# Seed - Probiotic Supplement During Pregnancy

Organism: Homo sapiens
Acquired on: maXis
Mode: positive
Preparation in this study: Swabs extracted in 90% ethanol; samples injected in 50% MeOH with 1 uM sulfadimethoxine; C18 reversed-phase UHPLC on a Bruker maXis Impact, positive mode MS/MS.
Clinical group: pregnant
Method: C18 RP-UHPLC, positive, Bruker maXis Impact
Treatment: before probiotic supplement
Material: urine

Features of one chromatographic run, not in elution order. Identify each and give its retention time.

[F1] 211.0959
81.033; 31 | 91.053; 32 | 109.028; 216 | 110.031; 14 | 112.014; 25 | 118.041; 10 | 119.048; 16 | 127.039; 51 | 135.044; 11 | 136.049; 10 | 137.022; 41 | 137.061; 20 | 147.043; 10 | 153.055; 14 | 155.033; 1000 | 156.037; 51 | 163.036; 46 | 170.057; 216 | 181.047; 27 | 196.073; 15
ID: Likely formula C11H14O4 ([M+H]+, ion C11H15O4+). tR 3.7 min.
Fragment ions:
170.057 = C8H10O4+•
155.033 = C7H7O4+ loss of C4H8
137.022 = C7H5O3+ loss of C4H10O
127.039 = C6H7O3+ loss of C5H8O
109.028 = C6H5O2+ loss of C5H10O2

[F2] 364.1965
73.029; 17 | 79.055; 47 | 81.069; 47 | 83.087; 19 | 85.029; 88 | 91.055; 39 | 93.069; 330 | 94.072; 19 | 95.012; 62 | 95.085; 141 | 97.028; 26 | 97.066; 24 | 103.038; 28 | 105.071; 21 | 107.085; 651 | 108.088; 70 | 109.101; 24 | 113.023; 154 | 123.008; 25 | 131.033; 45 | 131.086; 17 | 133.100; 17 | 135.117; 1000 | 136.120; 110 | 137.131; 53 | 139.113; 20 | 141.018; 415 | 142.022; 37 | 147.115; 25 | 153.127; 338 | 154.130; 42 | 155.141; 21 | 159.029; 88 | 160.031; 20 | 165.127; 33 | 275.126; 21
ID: Likely formula C16H26O8 ([M+NH4]+, ion C16H30NO8+). Class: Organooxygen compounds. tR 3.6 min.
Fragment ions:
159.029 = C6H7O5+
153.127 = C10H17O+
141.018 = C6H5O4+
137.131 = C10H17+
135.117 = C10H15+
131.033 = C5H7O4+
113.023 = C5H5O3+
107.085 = C8H11+
95.085 = C7H11+
95.012 = C5H3O2+
93.069 = C7H9+
85.029 = C4H5O2+
81.069 = C6H9+
79.055 = C6H7+

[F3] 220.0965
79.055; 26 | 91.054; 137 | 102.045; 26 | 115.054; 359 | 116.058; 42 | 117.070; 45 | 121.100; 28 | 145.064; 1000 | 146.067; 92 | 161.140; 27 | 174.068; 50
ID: Composition C12H14NO3+; not identified further. tR 4.0 min.
Fragment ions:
145.064 = C10H9O+ loss of C2H5NO2
117.070 = C9H9+ loss of C3H5NO3
115.054 = C9H7+ loss of C3H7NO3
91.054 = C7H7+ loss of C5H7NO3

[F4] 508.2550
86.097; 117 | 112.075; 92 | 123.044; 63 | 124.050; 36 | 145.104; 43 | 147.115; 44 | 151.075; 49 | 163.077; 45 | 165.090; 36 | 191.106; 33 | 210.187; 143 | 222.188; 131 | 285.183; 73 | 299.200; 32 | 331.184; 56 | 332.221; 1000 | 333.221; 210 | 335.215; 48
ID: Likely formula C26H37NO9 ([M+H]+, ion C26H38NO9+). tR 4.9 min.
Fragment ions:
332.221 = C20H30NO3+ loss of C6H8O6
285.183 = C19H25O2+
151.075 = C9H11O2+
147.115 = C11H15+
123.044 = C7H7O2+
112.075 = C6H10NO+
86.097 = C5H12N+

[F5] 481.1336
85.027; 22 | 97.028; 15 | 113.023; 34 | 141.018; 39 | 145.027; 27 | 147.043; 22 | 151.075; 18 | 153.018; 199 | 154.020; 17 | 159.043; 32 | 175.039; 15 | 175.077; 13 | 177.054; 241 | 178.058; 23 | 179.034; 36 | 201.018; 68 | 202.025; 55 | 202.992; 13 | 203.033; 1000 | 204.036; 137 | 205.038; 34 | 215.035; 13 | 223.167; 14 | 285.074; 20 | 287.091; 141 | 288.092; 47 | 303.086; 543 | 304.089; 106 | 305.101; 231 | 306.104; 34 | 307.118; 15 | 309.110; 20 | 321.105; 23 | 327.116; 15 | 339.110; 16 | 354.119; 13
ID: Likely formula C22H24O12 ([M+H]+, ion C22H25O12+). tR 3.8 min.
Fragment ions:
305.101 = C16H17O6+ loss of C6H8O6
303.086 = C16H15O6+ loss of C6H10O6
287.091 = C16H15O5+ loss of C6H10O7
203.033 = C11H7O4+
177.054 = C10H9O3+
153.018 = C7H5O4+

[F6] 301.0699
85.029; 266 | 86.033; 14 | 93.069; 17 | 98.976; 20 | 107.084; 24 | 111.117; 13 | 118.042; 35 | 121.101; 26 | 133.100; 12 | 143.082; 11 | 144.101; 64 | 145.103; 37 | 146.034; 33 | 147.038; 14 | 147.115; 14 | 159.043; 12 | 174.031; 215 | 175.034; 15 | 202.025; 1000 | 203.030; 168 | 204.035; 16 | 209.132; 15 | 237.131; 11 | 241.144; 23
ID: Composition C16H13O6+; not identified further. tR 4.1 min.
Fragment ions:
202.025 = C11H6O4+•
174.031 = C10H6O3+•
85.029 = C4H5O2+

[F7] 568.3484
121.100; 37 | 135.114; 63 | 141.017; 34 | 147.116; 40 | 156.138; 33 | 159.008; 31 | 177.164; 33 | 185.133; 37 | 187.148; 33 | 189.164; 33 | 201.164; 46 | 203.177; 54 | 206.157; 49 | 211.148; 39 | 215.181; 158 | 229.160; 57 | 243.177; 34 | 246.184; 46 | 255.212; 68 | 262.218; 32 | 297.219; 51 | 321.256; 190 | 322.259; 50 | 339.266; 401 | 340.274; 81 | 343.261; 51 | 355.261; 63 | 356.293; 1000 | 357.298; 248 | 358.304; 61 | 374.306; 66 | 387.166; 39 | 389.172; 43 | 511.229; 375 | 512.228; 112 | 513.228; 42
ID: Likely formula C30H49NO9 ([M+H]+, ion C30H50NO9+). Class: Steroids and steroid derivatives. tR 4.9 min.
Chance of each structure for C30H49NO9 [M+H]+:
CC(CCC(N)=O)C1CCC2C3CCC4CC(OC5OC(C(=O)O)C(O)C(O)C5O)CCC4(C)C3CC(O)C12C (in silico) 18%
something else 82%
Fragment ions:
374.306 = C24H40NO2+ loss of C6H10O7
356.293 = C24H38NO+
355.261 = C24H35O2+
343.261 = C23H35O2+
339.266 = C24H35O+
297.219 = C21H29O+
246.184 = C16H24NO+
147.116 = C11H15+

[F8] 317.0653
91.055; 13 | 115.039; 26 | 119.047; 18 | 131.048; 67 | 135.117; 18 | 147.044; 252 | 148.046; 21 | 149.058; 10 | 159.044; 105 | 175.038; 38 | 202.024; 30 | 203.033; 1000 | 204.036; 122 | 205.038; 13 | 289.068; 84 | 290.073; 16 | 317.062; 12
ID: Composition C16H13O7+; not identified further. Class: Coumarins and derivatives. tR 4.2 min.
Fragment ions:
317.062 = precursor
289.068 = C15H13O6+ loss of CO
203.033 = C11H7O4+ loss of C5H6O3
159.044 = C10H7O2+ loss of C6H6O5
147.044 = C9H7O2+ loss of C7H6O5
131.048 = C9H7O+ loss of C7H6O6

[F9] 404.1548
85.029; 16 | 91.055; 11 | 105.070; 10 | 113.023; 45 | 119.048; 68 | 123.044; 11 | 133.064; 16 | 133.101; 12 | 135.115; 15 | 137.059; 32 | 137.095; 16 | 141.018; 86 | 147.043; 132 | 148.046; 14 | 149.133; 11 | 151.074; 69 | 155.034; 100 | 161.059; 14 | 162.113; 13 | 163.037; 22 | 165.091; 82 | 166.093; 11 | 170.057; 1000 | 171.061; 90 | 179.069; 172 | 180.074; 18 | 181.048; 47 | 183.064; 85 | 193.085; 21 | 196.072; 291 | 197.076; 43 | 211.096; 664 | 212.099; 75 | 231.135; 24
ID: Composition C17H26NO10+; not identified further. Class: Organooxygen compounds. tR 3.7 min.
Fragment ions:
211.096 = C11H15O4+ loss of C6H11NO6
196.072 = C10H12O4+•
183.064 = C9H11O4+
181.048 = C9H9O4+
179.069 = C10H11O3+
170.057 = C8H10O4+•
165.091 = C10H13O2+
155.034 = C7H7O4+
151.074 = C9H11O2+
147.043 = C9H7O2+
141.018 = C6H5O4+
119.048 = C8H7O+
113.023 = C5H5O3+

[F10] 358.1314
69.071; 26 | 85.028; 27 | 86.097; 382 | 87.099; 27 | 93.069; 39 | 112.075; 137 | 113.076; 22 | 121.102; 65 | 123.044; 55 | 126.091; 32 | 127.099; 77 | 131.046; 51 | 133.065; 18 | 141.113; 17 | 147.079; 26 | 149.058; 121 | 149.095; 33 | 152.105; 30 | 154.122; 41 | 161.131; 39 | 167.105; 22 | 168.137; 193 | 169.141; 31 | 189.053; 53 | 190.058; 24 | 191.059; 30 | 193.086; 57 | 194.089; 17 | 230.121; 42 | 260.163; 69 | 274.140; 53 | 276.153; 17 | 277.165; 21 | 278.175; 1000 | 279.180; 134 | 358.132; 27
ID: Likely formula C16H23NO6S ([M+H]+, ion C16H24NO6S+). tR 4.0 min.
Chance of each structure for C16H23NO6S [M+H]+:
Desmethyltetrahydropiperine sulfate, O=C(CCCCc1ccc(O)c(OS(=O)(=O)O)c1)N1CCCCC1 42%
O=C(CCCCc1ccc(OS(=O)(=O)O)c(O)c1)N1CCCCC1 (in silico) 7%
something else 51%
Fragment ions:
358.132 = precursor
278.175 = C16H24NO3+ loss of SO3
260.163 = C16H22NO2+ loss of H2O4S
230.121 = C11H20NO2S+ loss of C5H4O4
193.086 = C11H13O3+ loss of C5H11NO3S
189.053 = C11H9O3+ loss of C5H15NO3S
168.137 = C10H18NO+ loss of C6H6O5S
154.122 = C9H16NO+
123.044 = C7H7O2+
121.102 = C9H13+
112.075 = C6H10NO+
86.097 = C5H12N+

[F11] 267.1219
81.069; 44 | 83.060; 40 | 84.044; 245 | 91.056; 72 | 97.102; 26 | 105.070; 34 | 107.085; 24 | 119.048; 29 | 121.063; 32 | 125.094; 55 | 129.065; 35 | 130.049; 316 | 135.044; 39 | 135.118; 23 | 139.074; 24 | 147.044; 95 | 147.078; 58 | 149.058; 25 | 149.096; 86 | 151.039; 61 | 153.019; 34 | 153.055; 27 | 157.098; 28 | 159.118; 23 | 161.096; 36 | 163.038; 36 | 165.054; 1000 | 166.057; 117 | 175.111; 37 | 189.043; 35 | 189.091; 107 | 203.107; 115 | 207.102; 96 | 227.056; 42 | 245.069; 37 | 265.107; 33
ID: Composition C14H19O5+; not identified further. This ion alone may not settle the call. tR 3.5 min.
Fragment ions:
207.102 = C12H15O3+ loss of C2H4O2
203.107 = C13H15O2+ loss of CH2O2 + H2O
189.091 = C12H13O2+ loss of C2H6O3
165.054 = C9H9O3+ loss of C5H10O2
151.039 = C8H7O3+ loss of C6H12O2
149.096 = C10H13O+ loss of C4H6O4
147.044 = C9H7O2+ loss of C5H12O3
81.069 = C6H9+ loss of C8H10O5

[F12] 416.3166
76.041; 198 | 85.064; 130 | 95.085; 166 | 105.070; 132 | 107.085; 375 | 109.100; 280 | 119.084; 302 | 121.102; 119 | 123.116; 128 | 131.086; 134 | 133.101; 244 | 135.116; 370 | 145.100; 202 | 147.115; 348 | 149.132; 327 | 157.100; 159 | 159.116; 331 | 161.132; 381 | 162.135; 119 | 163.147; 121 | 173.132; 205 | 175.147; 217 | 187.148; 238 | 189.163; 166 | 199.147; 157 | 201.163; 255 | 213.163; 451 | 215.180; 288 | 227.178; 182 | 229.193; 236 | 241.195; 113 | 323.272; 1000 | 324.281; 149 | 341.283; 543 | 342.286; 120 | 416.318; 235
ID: Composition C26H42NO3+; not identified further. Class: Steroids and steroid derivatives. tR 5.1 min.
Fragment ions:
416.318 = precursor
341.283 = C24H37O+ loss of C2H5NO2
324.281 = C24H36+•
323.272 = C24H35+ loss of C2H7NO3
241.195 = C18H25+ loss of C8H17NO3
229.193 = C17H25+ loss of C9H17NO3
227.178 = C17H23+ loss of C9H19NO3
213.163 = C16H21+
201.163 = C15H21+
199.147 = C15H19+
189.163 = C14H21+
187.148 = C14H19+
175.147 = C13H19+
173.132 = C13H17+
163.147 = C12H19+
161.132 = C12H17+
159.116 = C12H15+
157.100 = C12H13+
149.132 = C11H17+
145.100 = C11H13+
135.116 = C10H15+
133.101 = C10H13+
131.086 = C10H11+
123.116 = C9H15+
121.102 = C9H13+
119.084 = C9H11+
109.100 = C8H13+
107.085 = C8H11+
105.070 = C8H9+
95.085 = C7H11+
85.064 = C5H9O+

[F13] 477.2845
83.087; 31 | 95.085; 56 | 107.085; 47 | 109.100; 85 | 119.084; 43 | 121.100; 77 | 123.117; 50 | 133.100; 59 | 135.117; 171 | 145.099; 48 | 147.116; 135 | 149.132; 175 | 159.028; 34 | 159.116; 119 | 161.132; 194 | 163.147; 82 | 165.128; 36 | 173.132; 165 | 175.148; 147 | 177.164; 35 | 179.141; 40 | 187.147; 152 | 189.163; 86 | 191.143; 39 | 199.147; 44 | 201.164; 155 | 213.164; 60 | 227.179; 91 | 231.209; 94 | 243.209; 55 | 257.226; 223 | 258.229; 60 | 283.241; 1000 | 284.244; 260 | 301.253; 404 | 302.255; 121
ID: Best ion formula, uncertain: C27H41O7+. tR 5.2 min.
Fragment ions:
301.253 = C21H33O+ loss of C6H8O6
283.241 = C21H31+ loss of C6H10O7
257.226 = C19H29+
243.209 = C18H27+
231.209 = C17H27+
227.179 = C17H23+
213.164 = C16H21+
199.147 = C15H19+
189.163 = C14H21+
187.147 = C14H19+
175.148 = C13H19+
173.132 = C13H17+
163.147 = C12H19+
161.132 = C12H17+
159.116 = C12H15+
149.132 = C11H17+
147.116 = C11H15+
135.117 = C10H15+
133.100 = C10H13+
123.117 = C9H15+
121.100 = C9H13+
119.084 = C9H11+
109.100 = C8H13+
107.085 = C8H11+
95.085 = C7H11+

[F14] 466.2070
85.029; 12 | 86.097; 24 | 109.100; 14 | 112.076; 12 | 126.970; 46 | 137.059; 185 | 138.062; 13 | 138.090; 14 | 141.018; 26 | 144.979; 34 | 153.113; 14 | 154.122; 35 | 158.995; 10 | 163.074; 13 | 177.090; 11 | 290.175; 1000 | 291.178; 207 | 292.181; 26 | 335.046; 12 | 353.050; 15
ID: Likely formula C23H31NO9 ([M+H]+, ion C23H32NO9+). tR 3.8 min.
Chance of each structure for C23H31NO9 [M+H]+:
COc1cc(CCC=CC(=O)N2CCCCC2)ccc1OC1OC(C(=O)O)C(O)C(O)C1O (in silico) 19%
something else 81%
Fragment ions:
290.175 = C17H24NO3+ loss of C6H8O6
137.059 = C8H9O2+

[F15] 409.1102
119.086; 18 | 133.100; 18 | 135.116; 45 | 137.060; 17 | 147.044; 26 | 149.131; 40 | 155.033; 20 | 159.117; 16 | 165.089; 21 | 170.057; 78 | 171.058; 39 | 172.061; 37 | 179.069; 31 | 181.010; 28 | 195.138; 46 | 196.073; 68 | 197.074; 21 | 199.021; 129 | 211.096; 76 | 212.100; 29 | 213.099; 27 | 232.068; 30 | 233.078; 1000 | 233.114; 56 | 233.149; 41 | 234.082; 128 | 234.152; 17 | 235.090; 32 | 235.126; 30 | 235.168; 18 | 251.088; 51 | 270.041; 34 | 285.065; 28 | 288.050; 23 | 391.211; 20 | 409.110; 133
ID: Likely formula C17H22O10 ([M+Na]+, ion C17H22NaO10+). This ion alone may not settle the call. tR 3.7 min.
Fragment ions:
409.110 = precursor
251.088 = C11H16NaO5+ loss of C6H6O5
233.114 = C12H18NaO3+ loss of C5H4O7
233.078 = C11H14NaO4+ loss of C6H8O6
211.096 = C11H15O4+ loss of C6H7NaO6
199.021 = C6H8NaO6+
195.138 = C12H19O2+
149.131 = C11H17+
135.116 = C10H15+

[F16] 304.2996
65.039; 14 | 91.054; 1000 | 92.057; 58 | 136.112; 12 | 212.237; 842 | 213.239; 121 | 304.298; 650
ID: Composition C21H38N+; not identified further. tR 6.4 min.
Fragment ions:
304.298 = precursor
212.237 = C14H30N+ loss of C7H8
91.054 = C7H7+
